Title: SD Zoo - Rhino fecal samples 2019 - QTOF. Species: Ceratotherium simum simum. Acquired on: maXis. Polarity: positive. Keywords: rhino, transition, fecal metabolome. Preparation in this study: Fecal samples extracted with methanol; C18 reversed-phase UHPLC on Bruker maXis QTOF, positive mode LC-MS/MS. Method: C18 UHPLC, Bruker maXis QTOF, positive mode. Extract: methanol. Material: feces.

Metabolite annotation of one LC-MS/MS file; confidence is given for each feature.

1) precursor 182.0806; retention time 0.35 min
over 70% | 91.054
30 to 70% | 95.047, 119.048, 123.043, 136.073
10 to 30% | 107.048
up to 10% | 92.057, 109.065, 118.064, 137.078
C9H11NO3, seen as [M+H]+. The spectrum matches Tyrosine, NC(Cc1ccc(O)cc1)C(=O)O (MSI level 2).
Peak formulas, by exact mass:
- 119.048 C8H7O+ loss of CH5NO2
- 109.065 C7H9O+ (*Cc1ccc(O)cc1)
- 107.048 C7H7O+ hydroxybenzyl
- 95.047 C6H7O+ (*c1ccc(O)cc1)
- 91.054 C7H7+ benzyl/tropylium

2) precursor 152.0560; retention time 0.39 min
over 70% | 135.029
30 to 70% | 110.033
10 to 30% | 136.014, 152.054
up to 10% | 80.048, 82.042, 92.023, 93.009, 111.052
Ion formula C5H6N5O+; adduct and structure open.
Peak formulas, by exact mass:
- 135.029 C5H3N4O+ loss of NH3
- 110.033 C4H4N3O+ loss of CH2N2
- 93.009 C4HN2O+ loss of CH5N3
- 92.023 C4H2N3+ loss of CH4N2O

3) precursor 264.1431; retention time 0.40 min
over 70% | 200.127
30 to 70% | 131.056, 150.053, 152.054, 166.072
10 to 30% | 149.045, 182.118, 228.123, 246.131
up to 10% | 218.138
C11H22NO6+; most likely C11H21NO6 as [M+H]+. No structure assigned.
Peak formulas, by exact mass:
- 246.131 C11H20NO5+ loss of H2O
- 228.123 C11H18NO4+ loss of 2 H2O
- 218.138 C10H20NO4+ loss of CH2O2
- 200.127 C10H18NO3+ loss of CH2O2 + H2O
- 182.118 C10H16NO2+ loss of CH6O4
- 152.054 C4H10NO5+
- 150.053 C8H8NO2+
Structure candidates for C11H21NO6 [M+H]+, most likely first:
- CC(C)CC(NCC(=O)C(O)C(O)CO)C(=O)O: 12%
- CC(C)CC(NCC1(O)OCC(O)C1O)C(=O)O (in silico): 11%
- something else: 77%

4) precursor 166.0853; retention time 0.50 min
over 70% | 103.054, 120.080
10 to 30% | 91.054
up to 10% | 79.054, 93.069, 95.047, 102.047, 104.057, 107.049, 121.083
[M+H]+ of Phenylalanine (C9H11NO2); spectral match. NC(Cc1ccccc1)C(=O)O.
Peak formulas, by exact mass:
- 120.080 C8H10N+ phenylalanine immonium
- 107.049 C7H7O+ loss of C2H5NO
- 103.054 C8H7+ loss of CH5NO2
- 95.047 C6H7O+ loss of C3H5NO
- 93.069 C7H9+ (*Cc1ccccc1)
- 91.054 C7H7+ benzyl/tropylium
- 79.054 C6H7+ (*c1ccccc1)

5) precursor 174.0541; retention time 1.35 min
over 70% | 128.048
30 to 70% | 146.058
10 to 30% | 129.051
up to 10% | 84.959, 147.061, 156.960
Ion formula C10H8NO2+; adduct and structure open.
Peak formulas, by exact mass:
- 146.058 C9H8NO+ loss of CO
- 128.048 C9H6N+ loss of CH2O2
Structure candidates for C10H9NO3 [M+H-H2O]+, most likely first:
- (2-oxo-2,3-dihydro-1H-indol-3-yl)acetic acid, O=C(O)CC1C(O)=Nc2ccccc21: 30%
- something else: 70%

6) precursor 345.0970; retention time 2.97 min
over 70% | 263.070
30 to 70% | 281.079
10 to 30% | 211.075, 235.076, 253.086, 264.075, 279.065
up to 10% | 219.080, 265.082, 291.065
C18H17O7+; most likely C18H16O7 as [M+H]+. No structure assigned.
Peak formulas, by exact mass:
- 291.065 C18H11O4+ loss of 3 H2O
- 281.079 C17H13O4+ loss of CH2O2 + H2O
- 279.065 C17H11O4+ loss of CH6O3
- 265.082 C17H13O3+ loss of CH4O4
- 263.070 C17H11O3+ loss of CH6O4
- 253.086 C16H13O3+ loss of C2H4O4
- 235.076 C16H11O2+
- 219.080 C16H11O+
- 211.075 C14H11O2+

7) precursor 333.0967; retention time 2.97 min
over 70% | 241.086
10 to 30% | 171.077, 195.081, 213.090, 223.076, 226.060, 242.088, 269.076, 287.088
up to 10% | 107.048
C17H17O7+; most likely C17H16O7 as [M+H]+. No structure assigned.
Peak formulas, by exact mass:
- 287.088 C16H15O5+ loss of CH2O2
- 269.076 C16H13O4+ loss of CH2O2 + H2O
- 241.086 C15H13O3+ loss of C2H4O4
- 223.076 C15H11O2+
- 213.090 C14H13O2+
- 195.081 C14H11O+
- 171.077 C12H11O+
- 107.048 C7H7O+

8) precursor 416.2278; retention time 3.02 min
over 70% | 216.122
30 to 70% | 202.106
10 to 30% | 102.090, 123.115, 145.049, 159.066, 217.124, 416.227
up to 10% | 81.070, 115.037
C20H34NO8+; most likely C20H33NO8 as [M+H]+. No structure assigned.
Peak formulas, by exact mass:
- 416.227 C20H34NO8+ precursor
- 216.122 C10H18NO4+
- 202.106 C9H16NO4+
- 159.066 C7H11O4+
- 145.049 C6H9O4+
- 123.115 C9H15+
- 115.037 C5H7O3+
- 102.090 C5H12NO+
- 81.070 C6H9+
Structure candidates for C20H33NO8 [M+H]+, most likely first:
- COC(=O)CCC(=O)OCCN1C(C)(C)CC(OC(=O)CCC(=O)O)CC1(C)C (in silico): 17%
- something else: 83%

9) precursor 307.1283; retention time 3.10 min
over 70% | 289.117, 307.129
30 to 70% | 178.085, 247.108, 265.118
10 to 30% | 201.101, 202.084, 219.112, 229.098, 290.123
Ion formula C15H19N2O5+; adduct and structure open.
Peak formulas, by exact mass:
- 307.129 C15H19N2O5+ precursor
- 289.117 C15H17N2O4+ loss of H2O
- 265.118 C13H17N2O4+ loss of C2H2O
- 247.108 C13H15N2O3+ loss of C2H4O2
- 229.098 C13H13N2O2+ loss of C2H6O3
- 219.112 C12H15N2O2+ loss of C3H4O3
- 202.084 C12H12NO2+
- 201.101 C12H13N2O+
- 178.085 C10H12NO2+

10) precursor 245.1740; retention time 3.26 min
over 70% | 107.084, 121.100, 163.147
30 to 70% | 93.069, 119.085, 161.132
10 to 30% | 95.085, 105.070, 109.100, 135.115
C13H25O4+; most likely C13H24O4 as [M+H]+. No structure assigned. Class: Prenol lipids.
Peak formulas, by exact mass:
- 163.147 C12H19+ loss of CH6O4
- 161.132 C12H17+ loss of CH8O4
- 135.115 C10H15+
- 121.100 C9H13+
- 119.085 C9H11+
- 109.100 C8H13+
- 107.084 C8H11+
- 105.070 C8H9+
- 95.085 C7H11+
- 93.069 C7H9+

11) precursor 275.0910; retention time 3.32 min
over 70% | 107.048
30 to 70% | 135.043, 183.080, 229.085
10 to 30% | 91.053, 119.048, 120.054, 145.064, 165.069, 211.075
C15H15O5+; most likely C15H14O5 as [M+H]+. No structure assigned.
Peak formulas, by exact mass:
- 229.085 C14H13O3+ loss of CH2O2
- 211.075 C14H11O2+ loss of CH2O2 + H2O
- 183.080 C13H11O+ loss of C2H4O4
- 165.069 C13H9+
- 145.064 C10H9O+
- 135.043 C8H7O2+
- 119.048 C8H7O+
- 107.048 C7H7O+
- 91.053 C7H7+
Structure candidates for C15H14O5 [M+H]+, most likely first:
- O=C(O)C(Cc1ccc(O)cc1)c1cc(O)cc(O)c1 (in silico): 6%
- 3-(2,4-dihydroxyphenyl)-2-(4-hydroxyphenyl)propanoic acid, O=C(O)C(Cc1ccc(O)cc1O)c1ccc(O)cc1: 3%
- O=C(O)C(Cc1cccc(O)c1)c1cc(O)cc(O)c1 (in silico): 3%
- something else: 88%

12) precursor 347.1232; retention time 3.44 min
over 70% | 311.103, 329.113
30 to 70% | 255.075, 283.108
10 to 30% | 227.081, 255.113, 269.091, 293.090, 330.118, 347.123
C17H19N2O6+; most likely C17H18N2O6 as [M+H]+. No structure assigned.
Peak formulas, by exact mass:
- 347.123 C17H19N2O6+ precursor
- 329.113 C17H17N2O5+ loss of H2O
- 311.103 C17H15N2O4+ loss of 2 H2O
- 293.090 C17H13N2O3+ loss of 3 H2O
- 283.108 C16H15N2O3+ loss of CH2O2 + H2O
- 269.091 C15H13N2O3+ loss of C2H6O3
- 255.113 C15H15N2O2+ loss of C2H4O4
- 255.075 C14H11N2O3+ loss of C3H8O3
- 227.081 C13H11N2O2+

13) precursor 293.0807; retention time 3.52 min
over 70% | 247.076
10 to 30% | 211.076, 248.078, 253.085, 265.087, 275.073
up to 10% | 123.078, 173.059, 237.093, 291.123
Ion formula C18H13O4+; adduct and structure open.
Peak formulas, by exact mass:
- 247.076 C17H11O2+ loss of CH2O2
- 211.076 C14H11O2+ loss of C4H2O2
- 173.059 C11H9O2+
Structure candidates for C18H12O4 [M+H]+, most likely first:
- 2,3-bis(4-hydroxyphenyl)cyclohexa-2,5-diene-1,4-dione, O=C1C=CC(=O)C(c2ccc(O)cc2)=C1c1ccc(O)cc1: 6%
- 4,5,9-trihydroxy-2-methylbenzo[b]fluoren-10-one, Cc1cc(O)c2c(c1)C=C1C(=O)c3c(O)cccc3C(O)=C12: 4%
- something else: 90%

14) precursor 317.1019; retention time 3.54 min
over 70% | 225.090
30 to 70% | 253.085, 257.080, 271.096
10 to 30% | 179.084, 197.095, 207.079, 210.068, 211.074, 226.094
C17H17O6+; most likely C17H16O6 as [M+H]+. No structure assigned.
Peak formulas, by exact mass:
- 271.096 C16H15O4+ loss of CH2O2
- 257.080 C15H13O4+ loss of C2H4O2
- 253.085 C16H13O3+ loss of CH2O2 + H2O
- 225.090 C15H13O2+ loss of C2H4O4
- 211.074 C14H11O2+
- 207.079 C15H11O+
- 197.095 C14H13O+
- 179.084 C14H11+
Structure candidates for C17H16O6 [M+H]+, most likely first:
- O=C(O)Cc1cc(Cc2ccc(O)c(CC(=O)O)c2)ccc1O: 8%
- O=C(O)CCc1ccc(O)c(-c2cc(CC(=O)O)ccc2O)c1 (in silico): 3%
- something else: 89%

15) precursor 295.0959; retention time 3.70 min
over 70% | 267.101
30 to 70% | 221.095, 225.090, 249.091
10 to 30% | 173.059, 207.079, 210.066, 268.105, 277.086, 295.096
Ion formula C18H15O4+; adduct and structure open.
Peak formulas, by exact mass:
- 295.096 C18H15O4+ precursor
- 277.086 C18H13O3+ loss of H2O
- 267.101 C17H15O3+ loss of CO
- 249.091 C17H13O2+ loss of CH2O2
- 225.090 C15H13O2+ loss of C3H2O2
- 221.095 C16H13O+ loss of C2H2O3
- 207.079 C15H11O+ loss of C3H4O3
- 173.059 C11H9O2+

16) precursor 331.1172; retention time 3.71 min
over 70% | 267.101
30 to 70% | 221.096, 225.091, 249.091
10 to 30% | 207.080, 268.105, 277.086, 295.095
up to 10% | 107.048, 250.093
C18H19O6+; most likely C18H18O6 as [M+H]+. No structure assigned.
Peak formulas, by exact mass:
- 295.095 C18H15O4+ loss of 2 H2O
- 277.086 C18H13O3+ loss of 3 H2O
- 267.101 C17H15O3+ loss of CH2O2 + H2O
- 249.091 C17H13O2+ loss of CH6O4
- 225.091 C15H13O2+
- 221.096 C16H13O+
- 207.080 C15H11O+
- 107.048 C7H7O+

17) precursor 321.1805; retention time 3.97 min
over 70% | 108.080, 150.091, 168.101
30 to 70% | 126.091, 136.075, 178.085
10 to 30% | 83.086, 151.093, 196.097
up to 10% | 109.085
C17H25N2O4+; most likely C17H24N2O4 as [M+H]+. No structure assigned.
Peak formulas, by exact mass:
- 196.097 C10H14NO3+
- 178.085 C10H12NO2+
- 168.101 C9H14NO2+
- 150.091 C9H12NO+
- 136.075 C8H10NO+
- 126.091 C7H12NO+
- 108.080 C7H10N+
- 83.086 C6H11+

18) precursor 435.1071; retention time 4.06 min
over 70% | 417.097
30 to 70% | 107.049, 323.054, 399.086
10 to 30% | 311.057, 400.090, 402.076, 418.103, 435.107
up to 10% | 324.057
C24H19O8+; most likely C24H18O8 as [M+H]+. No structure assigned.
Peak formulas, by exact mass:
- 435.107 C24H19O8+ precursor
- 417.097 C24H17O7+ loss of H2O
- 399.086 C24H15O6+ loss of 2 H2O
- 323.054 C18H11O6+
- 107.049 C7H7O+

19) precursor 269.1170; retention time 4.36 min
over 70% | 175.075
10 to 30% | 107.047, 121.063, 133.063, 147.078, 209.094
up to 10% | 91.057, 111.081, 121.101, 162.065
Ion formula C17H17O3+; adduct and structure open.
Peak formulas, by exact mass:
- 209.094 C15H13O+ loss of C2H4O2
- 175.075 C11H11O2+ loss of C6H6O
- 147.078 C10H11O+
- 133.063 C9H9O+
- 121.101 C9H13+
- 121.063 C8H9O+
- 111.081 C7H11O+
- 107.047 C7H7O+

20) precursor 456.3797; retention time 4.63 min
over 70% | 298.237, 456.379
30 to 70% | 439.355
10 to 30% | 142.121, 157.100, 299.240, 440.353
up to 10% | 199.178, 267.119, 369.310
C25H50N3O4+; most likely C25H49N3O4 as [M+H]+. No structure assigned.
Peak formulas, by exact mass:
- 456.379 C25H50N3O4+ precursor
- 439.355 C25H47N2O4+ loss of NH3
- 369.310 C21H41N2O3+ loss of C4H9NO
- 298.237 C17H32NO3+
- 199.178 C11H23N2O+
- 157.100 C12H13+
- 142.121 C8H16NO+

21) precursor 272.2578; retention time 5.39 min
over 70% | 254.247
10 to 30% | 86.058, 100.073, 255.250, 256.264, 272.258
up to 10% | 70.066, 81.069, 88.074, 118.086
C16H34NO2+; most likely C16H33NO2 as [M+H]+. No structure assigned.
Peak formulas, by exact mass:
- 272.258 C16H34NO2+ precursor
- 254.247 C16H32NO+ loss of H2O
- 118.086 C5H12NO2+
- 88.074 C4H10NO+
- 86.058 C4H8NO+
- 81.069 C6H9+
- 70.066 C4H8N+
Structure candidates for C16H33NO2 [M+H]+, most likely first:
- CCCCCCCCCCCCN1CCOC(O)C1 (in silico): 11%
- something else: 89%

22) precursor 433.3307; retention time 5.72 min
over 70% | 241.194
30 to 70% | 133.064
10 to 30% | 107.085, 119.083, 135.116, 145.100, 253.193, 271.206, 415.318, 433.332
Ion formula probably C27H45O4+.
Peak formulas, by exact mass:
- 433.332 C27H45O4+ precursor
- 415.318 C27H43O3+ loss of H2O
- 271.206 C19H27O+
- 241.194 C18H25+
- 145.100 C11H13+
- 135.116 C10H15+
- 133.064 C9H9O+
- 119.083 C9H11+
- 107.085 C8H11+

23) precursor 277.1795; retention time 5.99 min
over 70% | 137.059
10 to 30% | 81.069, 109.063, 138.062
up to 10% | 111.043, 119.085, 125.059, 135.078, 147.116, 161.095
Ion formula C17H25O3+; adduct and structure open.
Peak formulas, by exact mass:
- 161.095 C11H13O+
- 147.116 C11H15+
- 137.059 C8H9O2+
- 135.078 C9H11O+
- 125.059 C7H9O2+
- 119.085 C9H11+
- 111.043 C6H7O2+
- 109.063 C7H9O+
- 81.069 C6H9+

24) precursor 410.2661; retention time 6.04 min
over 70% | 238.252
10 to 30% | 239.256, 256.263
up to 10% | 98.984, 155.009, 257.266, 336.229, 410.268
[M+H]+ of LPE O-14:1, C19H40NO6P.
Peak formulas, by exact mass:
- 410.268 C19H41NO6P+ precursor
- 336.229 C16H35NO4P+ loss of C3H6O2
- 256.263 C16H34NO+
- 238.252 C16H32N+
- 155.009 C3H8O5P+

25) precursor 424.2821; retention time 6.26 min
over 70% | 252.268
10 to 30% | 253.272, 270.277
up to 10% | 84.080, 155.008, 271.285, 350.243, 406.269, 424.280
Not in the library, but it fragments like LPE O-16:1 offset by -14.0157 = -CH2. Likely C20H42NO6P, observed as [M+H]+. Probably one CH2 fewer (demethylated form or lower homolog); the site is not known. The scaffold is a hypothesis.
Peak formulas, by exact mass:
- 424.280 C20H43NO6P+ precursor
- 406.269 C20H41NO5P+ loss of H2O
- 350.243 C17H37NO4P+ loss of C3H6O2
- 270.277 C17H36NO+
- 252.268 C17H34N+
- 155.008 C3H8O5P+
- 84.080 C5H10N+

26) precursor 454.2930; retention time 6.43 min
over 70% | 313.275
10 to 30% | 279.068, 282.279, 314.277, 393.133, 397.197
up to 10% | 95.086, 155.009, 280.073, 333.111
LPE 16:0, C21H44NO7P, [M+H]+; lysophosphatidylethanolamine by its class-specific fragments.
Peak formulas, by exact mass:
- 313.275 C19H37O3+
- 282.279 C18H36NO+
- 155.009 C3H8O5P+
- 95.086 C7H11+

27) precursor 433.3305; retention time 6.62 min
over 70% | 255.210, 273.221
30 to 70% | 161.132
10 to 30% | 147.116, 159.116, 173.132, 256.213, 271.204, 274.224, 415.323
C27H45O4+; most likely C27H44O4 as [M+H]+. No structure assigned.
Peak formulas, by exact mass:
- 273.221 C19H29O+
- 271.204 C19H27O+
- 255.210 C19H27+
- 173.132 C13H17+
- 161.132 C12H17+
- 159.116 C12H15+
- 147.116 C11H15+

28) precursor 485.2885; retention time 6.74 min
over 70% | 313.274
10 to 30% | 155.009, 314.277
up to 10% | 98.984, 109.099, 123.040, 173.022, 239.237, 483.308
Level 3: C22H45O9P | [M+H]+ | LPG 16:0 or isomer.
Peak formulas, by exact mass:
- 313.274 C19H37O3+
- 239.237 C16H31O+
- 155.009 C3H8O5P+
- 109.099 C8H13+

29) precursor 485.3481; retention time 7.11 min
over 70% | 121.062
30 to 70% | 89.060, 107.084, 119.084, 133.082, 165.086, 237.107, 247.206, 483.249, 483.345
No confident match or formula.

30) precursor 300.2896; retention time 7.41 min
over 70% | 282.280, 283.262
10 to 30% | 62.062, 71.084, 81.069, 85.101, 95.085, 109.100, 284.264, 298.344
Level 3: C18H37NO2 | [M+H]+ | Palmitoylethanolamide or isomer | CCCCCCCCCCCCCCCC(=O)NCCO Lipid shorthand: NAE 16:0. Chain, branch and double-bond positions are not determined.
Peak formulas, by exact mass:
- 283.262 C18H35O2+ loss of NH3
- 282.280 C18H36NO+ loss of H2O
- 85.101 C6H13+
- 71.084 C5H11+

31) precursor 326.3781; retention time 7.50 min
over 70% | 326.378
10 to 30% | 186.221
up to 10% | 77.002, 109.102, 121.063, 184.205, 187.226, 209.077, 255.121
Didecyl-dimethylammonium, CCCCCCCCCC[N+](C)(C)CCCCCCCCCC or a close isomer (C22H48N, [M]+).
Peak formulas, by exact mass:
- 326.378 C22H48N+ precursor
- 186.221 C12H28N+
- 184.205 C12H26N+
Structure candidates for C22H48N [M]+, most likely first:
- Didecyl-dimethylammonium, CCCCCCCCCC[N+](C)(C)CCCCCCCCCC: 95%
- something else: 5%

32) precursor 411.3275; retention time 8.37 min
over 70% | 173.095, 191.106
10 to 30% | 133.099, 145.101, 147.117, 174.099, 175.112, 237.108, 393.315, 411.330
Ion formula C28H43O2+; adduct and structure open. Class: Steroids and steroid derivatives.
Peak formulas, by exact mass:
- 393.315 C28H41O+ loss of H2O
- 191.106 C12H15O2+
- 175.112 C12H15O+
- 173.095 C12H13O+
- 147.117 C11H15+
- 145.101 C11H13+
- 133.099 C10H13+
Structure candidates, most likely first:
- Ergosterol peroxide, CC(C)C(C)C=CC(C)C1CCC2C1(C)CCC1C23C=CC2(CC(O)CCC12C)OO3 as [M+H-H2O]+: 30%
- cyathisterone, CC(C)C(C)C=CC(C)C1CCC2C3=CC(=O)C4CC(=O)CCC4(C)C3CCC21C as [M+H]+: 3%
- something else: 67%

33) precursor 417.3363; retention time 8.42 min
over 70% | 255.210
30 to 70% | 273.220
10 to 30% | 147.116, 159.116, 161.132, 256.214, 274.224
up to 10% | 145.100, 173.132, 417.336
Tentative: Tigogenin (C27H44O3, [M+H]+), CC1CCC2(OC1)OC1CC3C4CCC5CC(O)CCC5(C)C4CCC3(C)C1C2C, or a close isomer.
Peak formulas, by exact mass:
- 417.336 C27H45O3+ precursor
- 273.220 C19H29O+
- 255.210 C19H27+
- 173.132 C13H17+
- 161.132 C12H17+
- 159.116 C12H15+
- 147.116 C11H15+
- 145.100 C11H13+

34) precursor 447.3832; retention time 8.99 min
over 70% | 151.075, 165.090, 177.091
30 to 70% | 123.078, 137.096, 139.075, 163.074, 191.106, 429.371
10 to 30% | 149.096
Ion formula C29H51O3+; adduct and structure open.
Peak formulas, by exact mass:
- 429.371 C29H49O2+ loss of H2O
- 191.106 C12H15O2+
- 177.091 C11H13O2+
- 165.090 C10H13O2+
- 163.074 C10H11O2+
- 151.075 C9H11O2+
- 149.096 C10H13O+
- 139.075 C8H11O2+
- 137.096 C9H13O+
- 123.078 C8H11O+

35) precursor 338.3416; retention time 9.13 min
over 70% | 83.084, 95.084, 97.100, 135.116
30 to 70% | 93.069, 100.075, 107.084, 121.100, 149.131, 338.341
Ion formula C22H44NO+; adduct and structure open.
Peak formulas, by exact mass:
- 338.341 C22H44NO+ precursor
- 149.131 C11H17+
- 135.116 C10H15+
- 121.100 C9H13+
- 107.084 C8H11+
- 100.075 C5H10NO+
- 97.100 C7H13+
- 95.084 C7H11+
- 93.069 C7H9+
- 83.084 C6H11+

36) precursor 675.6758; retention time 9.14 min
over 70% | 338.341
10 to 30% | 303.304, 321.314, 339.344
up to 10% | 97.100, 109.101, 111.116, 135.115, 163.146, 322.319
Ion formula C44H87N2O2+; adduct and structure open. Class: Fatty Acyls.
Peak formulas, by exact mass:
- 338.341 C22H44NO+
- 321.314 C22H41O+
- 303.304 C22H39+
- 163.146 C12H19+
- 135.115 C10H15+
- 111.116 C8H15+
- 109.101 C8H13+
- 97.100 C7H13+

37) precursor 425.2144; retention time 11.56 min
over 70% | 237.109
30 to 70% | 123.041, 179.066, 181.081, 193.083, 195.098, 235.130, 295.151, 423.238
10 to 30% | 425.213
C20H34NaO8+; most likely C20H34O8 as [M+Na]+. No structure assigned.
Peak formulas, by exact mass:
- 425.213 C20H34NaO8+ precursor
- 181.081 C8H14NaO3+
- 179.066 C8H12NaO3+
